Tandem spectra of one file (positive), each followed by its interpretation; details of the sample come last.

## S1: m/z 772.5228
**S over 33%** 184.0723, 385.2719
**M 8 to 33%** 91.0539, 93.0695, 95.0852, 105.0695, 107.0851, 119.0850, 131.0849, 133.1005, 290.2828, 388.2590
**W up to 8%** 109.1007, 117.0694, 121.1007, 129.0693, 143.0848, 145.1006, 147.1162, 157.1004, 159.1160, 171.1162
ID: Composition C45H75NO7P+; not identified further. Class: Glycerophospholipids. Retention time: 48.3 min.
Peak assignments: 388.2590 C20H39NO4P+ | 290.2828 C20H36N+ | 184.0723 C5H15NO4P+ | 159.1160 C12H15+ | 147.1162 C11H15+ | 145.1006 C11H13+ | 133.1005 C10H13+ | 131.0849 C10H11+ | 121.1007 C9H13+ | 119.0850 C9H11+ | 117.0694 C9H9+ | 109.1007 C8H13+ | 107.0851 C8H11+ | 105.0695 C8H9+ | 95.0852 C7H11+ | 93.0695 C7H9+ | 91.0539 C7H7+

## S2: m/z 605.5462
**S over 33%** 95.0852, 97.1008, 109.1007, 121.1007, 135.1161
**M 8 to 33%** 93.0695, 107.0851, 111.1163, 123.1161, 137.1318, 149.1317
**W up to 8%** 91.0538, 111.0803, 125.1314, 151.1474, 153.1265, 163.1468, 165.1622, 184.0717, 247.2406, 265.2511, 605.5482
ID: Likely formula C39H74O5 ([M+H-H2O]+, ion C39H73O4+). Class: Glycerolipids. Retention time: 49.7 min.
Peak assignments: 605.5482 C39H73O4+ precursor | 265.2511 C18H33O+ | 151.1474 C11H19+ | 149.1317 C11H17+ | 137.1318 C10H17+ | 135.1161 C10H15+ | 123.1161 C9H15+ | 121.1007 C9H13+ | 111.1163 C8H15+ | 109.1007 C8H13+ | 107.0851 C8H11+ | 97.1008 C7H13+ | 95.0852 C7H11+ | 93.0695 C7H9+

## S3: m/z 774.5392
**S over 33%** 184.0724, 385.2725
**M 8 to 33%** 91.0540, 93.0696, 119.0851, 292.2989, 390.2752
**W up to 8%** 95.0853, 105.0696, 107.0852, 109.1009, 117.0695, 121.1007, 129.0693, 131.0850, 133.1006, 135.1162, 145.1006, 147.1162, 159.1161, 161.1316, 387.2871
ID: Composition C45H77NO7P+; not identified further. Class: Glycerophospholipids. Retention time: 51.6 min.
Peak assignments: 390.2752 C20H41NO4P+ | 385.2725 C25H37O3+ | 292.2989 C20H38N+ | 184.0724 C5H15NO4P+ | 145.1006 C11H13+ | 133.1006 C10H13+ | 131.0850 C10H11+ | 121.1007 C9H13+ | 119.0851 C9H11+ | 117.0695 C9H9+ | 107.0852 C8H11+ | 105.0696 C8H9+ | 95.0853 C7H11+ | 93.0696 C7H9+ | 91.0540 C7H7+

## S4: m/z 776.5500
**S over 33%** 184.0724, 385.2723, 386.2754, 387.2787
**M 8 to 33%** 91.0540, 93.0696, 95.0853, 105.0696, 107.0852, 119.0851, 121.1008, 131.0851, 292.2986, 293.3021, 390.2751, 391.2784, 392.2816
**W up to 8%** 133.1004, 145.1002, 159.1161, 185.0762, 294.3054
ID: Level 4: C45H79NO7P+. Retention time: 51.9 min.
Peak assignments: 390.2751 C20H41NO4P+ | 385.2723 C25H37O3+ | 292.2986 C20H38N+ | 184.0724 C5H15NO4P+ | 159.1161 C12H15+ | 145.1002 C11H13+ | 133.1004 C10H13+ | 131.0851 C10H11+ | 121.1008 C9H13+ | 119.0851 C9H11+ | 107.0852 C8H11+ | 105.0696 C8H9+ | 95.0853 C7H11+ | 93.0696 C7H9+ | 91.0540 C7H7+

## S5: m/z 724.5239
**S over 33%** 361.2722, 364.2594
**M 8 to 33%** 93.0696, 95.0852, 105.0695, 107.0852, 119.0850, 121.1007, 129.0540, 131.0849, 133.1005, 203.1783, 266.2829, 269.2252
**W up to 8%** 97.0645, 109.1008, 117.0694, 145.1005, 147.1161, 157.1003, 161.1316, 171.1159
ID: Composition C41H75NO7P+; not identified further. Class: Glycerophospholipids. Retention time: 52.2 min.
Peak assignments: 364.2594 C18H39NO4P+ | 361.2722 C23H37O3+ | 269.2252 C20H29+ | 266.2829 C18H36N+ | 203.1783 C15H23+ | 171.1159 C13H15+ | 161.1316 C12H17+ | 157.1003 C12H13+ | 147.1161 C11H15+ | 145.1005 C11H13+ | 133.1005 C10H13+ | 131.0849 C10H11+ | 129.0540 C6H9O3+ | 121.1007 C9H13+ | 119.0850 C9H11+ | 117.0694 C9H9+ | 109.1008 C8H13+ | 107.0852 C8H11+ | 105.0695 C8H9+ | 97.0645 C6H9O+ | 95.0852 C7H11+ | 93.0696 C7H9+

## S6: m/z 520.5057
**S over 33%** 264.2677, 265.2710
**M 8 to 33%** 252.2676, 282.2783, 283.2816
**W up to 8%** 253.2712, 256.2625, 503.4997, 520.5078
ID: Cer 18:1;O2/16:0, C34H67NO3, [M+H-H2O]+; ceramide by its class-specific fragments. Retention time: 52.9 min.
Peak assignments: 520.5078 C34H66NO2+ precursor | 282.2783 C18H36NO+ | 264.2677 C18H34N+ | 252.2676 C17H34N+

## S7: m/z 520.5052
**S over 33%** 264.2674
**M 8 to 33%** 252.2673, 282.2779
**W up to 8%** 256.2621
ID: [M+H-H2O]+ of Cer 18:1;O2/16:0, C34H67NO3 (rule-based lipid annotation). Retention time: 53.0 min.
Peak assignments: 282.2779 C18H36NO+ | 264.2674 C18H34N+ | 252.2673 C17H34N+

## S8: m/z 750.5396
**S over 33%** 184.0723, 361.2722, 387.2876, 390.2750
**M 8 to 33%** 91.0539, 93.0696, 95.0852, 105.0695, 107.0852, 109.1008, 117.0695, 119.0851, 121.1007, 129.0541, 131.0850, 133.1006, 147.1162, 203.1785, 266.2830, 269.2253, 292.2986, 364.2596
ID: Composition C43H77NO7P+; not identified further. Class: Glycerophospholipids. Retention time: 53.3 min.
Peak assignments: 390.2750 C20H41NO4P+ | 387.2876 C25H39O3+ | 364.2596 C18H39NO4P+ | 361.2722 C23H37O3+ | 292.2986 C20H38N+ | 269.2253 C20H29+ | 266.2830 C18H36N+ | 203.1785 C15H23+ | 184.0723 C5H15NO4P+ | 147.1162 C11H15+ | 133.1006 C10H13+ | 131.0850 C10H11+ | 129.0541 C6H9O3+ | 121.1007 C9H13+ | 119.0851 C9H11+ | 117.0695 C9H9+ | 109.1008 C8H13+ | 107.0852 C8H11+ | 105.0695 C8H9+ | 95.0852 C7H11+ | 93.0696 C7H9+ | 91.0539 C7H7+

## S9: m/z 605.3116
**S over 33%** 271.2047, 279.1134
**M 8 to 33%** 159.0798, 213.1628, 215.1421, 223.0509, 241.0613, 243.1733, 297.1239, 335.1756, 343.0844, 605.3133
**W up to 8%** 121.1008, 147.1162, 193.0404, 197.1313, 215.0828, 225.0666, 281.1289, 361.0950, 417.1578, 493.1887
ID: Level 2: Bis (2,4-di-tert-butylphenyl) pentaerythritol diphosphite | C33H50O6P2 | [M+H]+ | CC(C)(C)c1ccc(OP2OCC3(CO2)COP(Oc2ccc(C(C)(C)C)cc2C(C)(C)C)OC3)c(C(C)(C)C)c1. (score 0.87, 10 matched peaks). Retention time: 53.7 min.
Peak assignments: 605.3133 C33H51O6P2+ precursor | 335.1756 C19H28O3P+ | 279.1134 C15H20O3P+ | 271.2047 C19H27O+ | 243.1733 C17H23O+ | 223.0509 C11H12O3P+ | 215.1421 C15H19O+ | 213.1628 C16H21+ | 159.0798 C11H11O+

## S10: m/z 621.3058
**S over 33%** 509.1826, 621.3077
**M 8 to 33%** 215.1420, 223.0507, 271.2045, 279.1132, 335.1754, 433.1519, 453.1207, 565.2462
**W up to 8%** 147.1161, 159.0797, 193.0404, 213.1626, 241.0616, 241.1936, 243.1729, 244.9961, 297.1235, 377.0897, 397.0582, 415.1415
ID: Likely formula C33H50O7P2 ([M+H]+, ion C33H51O7P2+). Class: Benzene and substituted derivatives. Retention time: 53.8 min.
Structure candidates for C33H50O7P2 [M+H]+, most likely first: CC(C)(C)c1ccc(OP2OCC3(CO2)COP(=O)(Oc2ccc(C(C)(C)C)cc2C(C)(C)C)OC3)c(C(C)(C)C)c1, p=0.30 | CC(C)(C)c1ccc(OP2(=O)OCC3(CO2)COP(=O)(c2ccc(C(C)(C)C)cc2C(C)(C)C)OC3)c(C(C)(C)C)c1 (in silico), p=0.04 | none of these, p=0.66
Peak assignments: 621.3077 C33H51O7P2+ precursor | 565.2462 C29H43O7P2+ | 509.1826 C25H35O7P2+ | 453.1207 C21H27O7P2+ | 433.1519 C19H31O7P2+ | 415.1415 C19H29O6P2+ | 397.0582 C17H19O7P2+ | 377.0897 C15H23O7P2+ | 335.1754 C19H28O3P+ | 297.1235 C15H22O4P+ | 279.1132 C15H20O3P+ | 271.2045 C19H27O+ | 244.9961 C5H11O7P2+ | 243.1729 C17H23O+ | 241.1936 C18H25+ | 241.0616 C11H14O4P+ | 223.0507 C11H12O3P+ | 215.1420 C15H19O+ | 213.1626 C16H21+ | 159.0797 C11H11O+ | 147.1161 C11H15+

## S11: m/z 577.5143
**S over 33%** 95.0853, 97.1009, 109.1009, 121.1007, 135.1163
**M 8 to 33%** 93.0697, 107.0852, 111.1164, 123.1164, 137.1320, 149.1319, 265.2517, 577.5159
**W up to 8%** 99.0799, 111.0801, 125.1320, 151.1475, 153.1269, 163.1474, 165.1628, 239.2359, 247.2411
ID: Composition C37H69O4+; not identified further. Class: Glycerolipids. Retention time: 53.9 min.
Peak assignments: 577.5159 C37H69O4+ precursor | 265.2517 C18H33O+ | 247.2411 C18H31+ | 239.2359 C16H31O+ | 165.1628 C12H21+ | 163.1474 C12H19+ | 153.1269 C10H17O+ | 151.1475 C11H19+ | 149.1319 C11H17+ | 137.1320 C10H17+ | 135.1163 C10H15+ | 123.1164 C9H15+ | 121.1007 C9H13+ | 111.1164 C8H15+ | 109.1009 C8H13+ | 107.0852 C8H11+ | 97.1009 C7H13+ | 95.0853 C7H11+ | 93.0697 C7H9+

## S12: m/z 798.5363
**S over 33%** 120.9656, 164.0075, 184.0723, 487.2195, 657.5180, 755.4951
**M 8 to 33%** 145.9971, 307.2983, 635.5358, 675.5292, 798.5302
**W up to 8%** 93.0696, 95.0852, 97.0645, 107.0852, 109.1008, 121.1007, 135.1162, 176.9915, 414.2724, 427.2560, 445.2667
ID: Composition C45H78NNaO7P+; not identified further. Class: Glycerophospholipids. Retention time: 55.4 min.
Peak assignments: 798.5302 C45H78NNaO7P+ precursor | 755.4951 C43H73NaO7P+ | 657.5180 C43H70NaO3+ | 487.2195 C25H37NaO6P+ | 445.2667 C21H43NaO6P+ | 427.2560 C21H41NaO5P+ | 414.2724 C20H42NNaO4P+ | 307.2983 C21H39O+ | 176.9915 C3H7NaO5P+ | 164.0075 C2H8NNaO4P+ | 145.9971 C2H6NNaO3P+ | 135.1162 C10H15+ | 121.1007 C9H13+ | 109.1008 C8H13+ | 97.0645 C6H9O+ | 95.0852 C7H11+ | 93.0696 C7H9+

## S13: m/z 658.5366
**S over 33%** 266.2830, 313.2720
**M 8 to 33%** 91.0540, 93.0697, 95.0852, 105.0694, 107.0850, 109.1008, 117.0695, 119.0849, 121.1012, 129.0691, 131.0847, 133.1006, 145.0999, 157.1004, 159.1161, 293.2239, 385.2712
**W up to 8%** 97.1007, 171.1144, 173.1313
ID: Composition C41H72NO5+; not identified further. Class: Glycerolipids. Retention time: 55.5 min.
Peak assignments: 385.2712 C25H37O3+ | 313.2720 C19H37O3+ | 293.2239 C22H29+ | 266.2830 C18H36N+ | 173.1313 C13H17+ | 159.1161 C12H15+ | 157.1004 C12H13+ | 145.0999 C11H13+ | 133.1006 C10H13+ | 131.0847 C10H11+ | 129.0691 C10H9+ | 121.1012 C9H13+ | 119.0849 C9H11+ | 117.0695 C9H9+ | 109.1008 C8H13+ | 107.0850 C8H11+ | 105.0694 C8H9+ | 97.1007 C7H13+ | 95.0852 C7H11+ | 93.0697 C7H9+ | 91.0540 C7H7+

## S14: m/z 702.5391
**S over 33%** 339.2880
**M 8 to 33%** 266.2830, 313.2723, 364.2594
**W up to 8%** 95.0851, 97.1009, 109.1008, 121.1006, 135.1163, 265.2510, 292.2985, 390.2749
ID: Likely formula C39H76NO7P ([M+H]+, ion C39H77NO7P+). Class: Glycerophospholipids. Retention time: 55.6 min.
Peak assignments: 390.2749 C20H41NO4P+ | 364.2594 C18H39NO4P+ | 339.2880 C21H39O3+ | 313.2723 C19H37O3+ | 266.2830 C18H36N+

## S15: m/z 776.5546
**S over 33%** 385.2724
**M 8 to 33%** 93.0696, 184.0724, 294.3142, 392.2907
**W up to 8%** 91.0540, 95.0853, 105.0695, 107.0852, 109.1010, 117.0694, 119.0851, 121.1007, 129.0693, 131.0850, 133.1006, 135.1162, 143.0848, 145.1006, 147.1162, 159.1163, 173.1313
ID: Composition C45H79NO7P+; not identified further. Class: Glycerophospholipids. Retention time: 55.9 min.
Peak assignments: 392.2907 C20H43NO4P+ | 385.2724 C25H37O3+ | 294.3142 C20H40N+ | 184.0724 C5H15NO4P+ | 145.1006 C11H13+ | 133.1006 C10H13+ | 131.0850 C10H11+ | 121.1007 C9H13+ | 119.0851 C9H11+ | 117.0694 C9H9+ | 107.0852 C8H11+ | 105.0695 C8H9+ | 95.0853 C7H11+ | 93.0696 C7H9+ | 91.0540 C7H7+

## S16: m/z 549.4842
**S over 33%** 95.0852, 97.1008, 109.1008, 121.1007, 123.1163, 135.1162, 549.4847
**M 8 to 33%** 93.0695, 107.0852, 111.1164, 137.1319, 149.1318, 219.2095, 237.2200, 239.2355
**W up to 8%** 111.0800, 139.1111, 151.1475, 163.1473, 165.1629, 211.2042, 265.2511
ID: Likely formula C35H66O5 ([M+H-H2O]+, ion C35H65O4+). Class: Glycerolipids. Retention time: 56.1 min.
Peak assignments: 549.4847 C35H65O4+ precursor | 265.2511 C18H33O+ | 239.2355 C16H31O+ | 237.2200 C16H29O+ | 219.2095 C16H27+ | 211.2042 C14H27O+ | 165.1629 C12H21+ | 163.1473 C12H19+ | 151.1475 C11H19+ | 149.1318 C11H17+ | 139.1111 C9H15O+ | 137.1319 C10H17+ | 135.1162 C10H15+ | 123.1163 C9H15+ | 121.1007 C9H13+ | 111.1164 C8H15+ | 111.0800 C7H11O+ | 109.1008 C8H13+ | 107.0852 C8H11+ | 97.1008 C7H13+ | 95.0852 C7H11+ | 93.0695 C7H9+

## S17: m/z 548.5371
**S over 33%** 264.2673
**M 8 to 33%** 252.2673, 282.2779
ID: Likely formula C36H71NO3 ([M+H-H2O]+, ion C36H70NO2+). Class: Sphingolipids. Retention time: 56.5 min.
Peak assignments: 282.2779 C18H36NO+ | 264.2673 C18H34N+ | 252.2673 C17H34N+

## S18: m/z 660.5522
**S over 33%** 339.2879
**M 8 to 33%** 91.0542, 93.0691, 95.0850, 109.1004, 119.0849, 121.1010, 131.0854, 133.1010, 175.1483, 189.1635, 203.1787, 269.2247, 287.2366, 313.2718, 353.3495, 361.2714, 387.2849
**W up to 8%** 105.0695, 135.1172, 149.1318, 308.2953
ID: Best ion formula, uncertain: C41H74NO5+. Retention time: 56.6 min.
Peak assignments: 361.2714 C23H37O3+ | 339.2879 C21H39O3+ | 313.2718 C19H37O3+ | 308.2953 C20H38NO+ | 287.2366 C20H31O+ | 269.2247 C20H29+ | 203.1787 C15H23+ | 189.1635 C14H21+ | 175.1483 C13H19+ | 149.1318 C11H17+ | 135.1172 C10H15+ | 133.1010 C10H13+ | 131.0854 C10H11+ | 121.1010 C9H13+ | 119.0849 C9H11+ | 109.1004 C8H13+ | 105.0695 C8H9+ | 95.0850 C7H11+ | 93.0691 C7H9+ | 91.0542 C7H7+

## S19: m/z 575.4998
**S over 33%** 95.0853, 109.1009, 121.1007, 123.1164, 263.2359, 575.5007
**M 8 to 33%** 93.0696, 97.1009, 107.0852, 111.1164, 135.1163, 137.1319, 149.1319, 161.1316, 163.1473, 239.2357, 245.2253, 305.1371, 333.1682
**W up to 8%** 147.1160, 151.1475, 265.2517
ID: Likely formula C37H68O5 ([M+H-H2O]+, ion C37H67O4+). Class: Glycerolipids. Retention time: 56.6 min.
Peak assignments: 575.5007 C37H67O4+ precursor | 265.2517 C18H33O+ | 263.2359 C18H31O+ | 245.2253 C18H29+ | 239.2357 C16H31O+ | 163.1473 C12H19+ | 161.1316 C12H17+ | 151.1475 C11H19+ | 149.1319 C11H17+ | 147.1160 C11H15+ | 137.1319 C10H17+ | 135.1163 C10H15+ | 123.1164 C9H15+ | 121.1007 C9H13+ | 111.1164 C8H15+ | 109.1009 C8H13+ | 107.0852 C8H11+ | 97.1009 C7H13+ | 95.0853 C7H11+ | 93.0696 C7H9+

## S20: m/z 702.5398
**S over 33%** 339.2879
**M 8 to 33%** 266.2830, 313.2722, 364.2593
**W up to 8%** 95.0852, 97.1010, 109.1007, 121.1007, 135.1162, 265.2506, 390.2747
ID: Likely formula C39H76NO7P ([M+H]+, ion C39H77NO7P+). Class: Glycerophospholipids. Retention time: 56.6 min.
Peak assignments: 364.2593 C18H39NO4P+ | 339.2879 C21H39O3+ | 313.2722 C19H37O3+ | 266.2830 C18H36N+

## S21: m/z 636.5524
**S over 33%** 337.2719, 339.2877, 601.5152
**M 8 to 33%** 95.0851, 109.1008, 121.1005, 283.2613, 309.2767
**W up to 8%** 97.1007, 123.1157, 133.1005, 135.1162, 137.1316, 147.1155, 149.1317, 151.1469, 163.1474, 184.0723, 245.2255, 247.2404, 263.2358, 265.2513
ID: [M+NH4]+ of DG 18:1_18:2, C39H70O5 (rule-based lipid annotation). Retention time: 56.8 min.
Peak assignments: 601.5152 C39H69O4+ | 339.2877 C21H39O3+ | 337.2719 C21H37O3+ | 309.2767 C20H37O2+ | 283.2613 C18H35O2+ | 265.2513 C18H33O+ | 263.2358 C18H31O+ | 245.2255 C18H29+ | 135.1162 C10H15+ | 123.1157 C9H15+ | 121.1005 C9H13+ | 109.1008 C8H13+ | 97.1007 C7H13+ | 95.0851 C7H11+

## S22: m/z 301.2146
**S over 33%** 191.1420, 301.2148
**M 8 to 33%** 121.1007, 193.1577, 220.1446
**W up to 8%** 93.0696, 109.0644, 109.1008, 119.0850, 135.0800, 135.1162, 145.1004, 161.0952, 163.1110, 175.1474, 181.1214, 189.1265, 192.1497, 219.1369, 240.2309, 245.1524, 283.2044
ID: Composition C20H29O2+; not identified further. Retention time: 57.3 min.
Peak assignments: 301.2148 C20H29O2+ precursor | 283.2044 C20H27O+ | 245.1524 C16H21O2+ | 220.1446 C14H20O2+• | 219.1369 C14H19O2+ | 193.1577 C13H21O+ | 191.1420 C13H19O+ | 189.1265 C13H17O+ | 181.1214 C11H17O2+ | 175.1474 C13H19+ | 163.1110 C11H15O+ | 161.0952 C11H13O+ | 145.1004 C11H13+ | 135.1162 C10H15+ | 135.0800 C9H11O+ | 121.1007 C9H13+ | 119.0850 C9H11+ | 109.1008 C8H13+ | 109.0644 C7H9O+ | 93.0696 C7H9+

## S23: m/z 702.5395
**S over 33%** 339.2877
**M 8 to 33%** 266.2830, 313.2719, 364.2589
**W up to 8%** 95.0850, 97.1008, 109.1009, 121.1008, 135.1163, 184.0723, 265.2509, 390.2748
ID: Likely formula C39H76NO7P ([M+H]+, ion C39H77NO7P+). Class: Glycerophospholipids. Retention time: 57.7 min.
Peak assignments: 364.2589 C18H39NO4P+ | 339.2877 C21H39O3+ | 313.2719 C19H37O3+ | 266.2830 C18H36N+ | 184.0723 C5H15NO4P+

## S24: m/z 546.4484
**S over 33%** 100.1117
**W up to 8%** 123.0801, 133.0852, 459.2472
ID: Composition C34H60NO4+; not identified further. Retention time: 57.7 min.
Peak assignments: 100.1117 C6H14N+

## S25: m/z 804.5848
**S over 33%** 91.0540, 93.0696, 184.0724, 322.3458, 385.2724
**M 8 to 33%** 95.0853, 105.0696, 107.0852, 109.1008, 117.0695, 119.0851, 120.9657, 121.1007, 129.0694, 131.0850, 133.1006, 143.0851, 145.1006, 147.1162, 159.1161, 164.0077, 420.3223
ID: Composition C47H83NO7P+; not identified further. Class: Glycerophospholipids. Retention time: 58.3 min.
Peak assignments: 385.2724 C25H37O3+ | 322.3458 C22H44N+ | 184.0724 C5H15NO4P+ | 159.1161 C12H15+ | 147.1162 C11H15+ | 145.1006 C11H13+ | 143.0851 C11H11+ | 133.1006 C10H13+ | 131.0850 C10H11+ | 129.0694 C10H9+ | 121.1007 C9H13+ | 119.0851 C9H11+ | 117.0695 C9H9+ | 109.1008 C8H13+ | 107.0852 C8H11+ | 105.0696 C8H9+ | 95.0853 C7H11+ | 93.0696 C7H9+ | 91.0540 C7H7+

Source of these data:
Species: Mus musculus
Acquired on: LTQ Orbitrap Velos
Time: 1 days
Method: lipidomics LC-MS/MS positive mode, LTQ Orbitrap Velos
Material: lung
Study: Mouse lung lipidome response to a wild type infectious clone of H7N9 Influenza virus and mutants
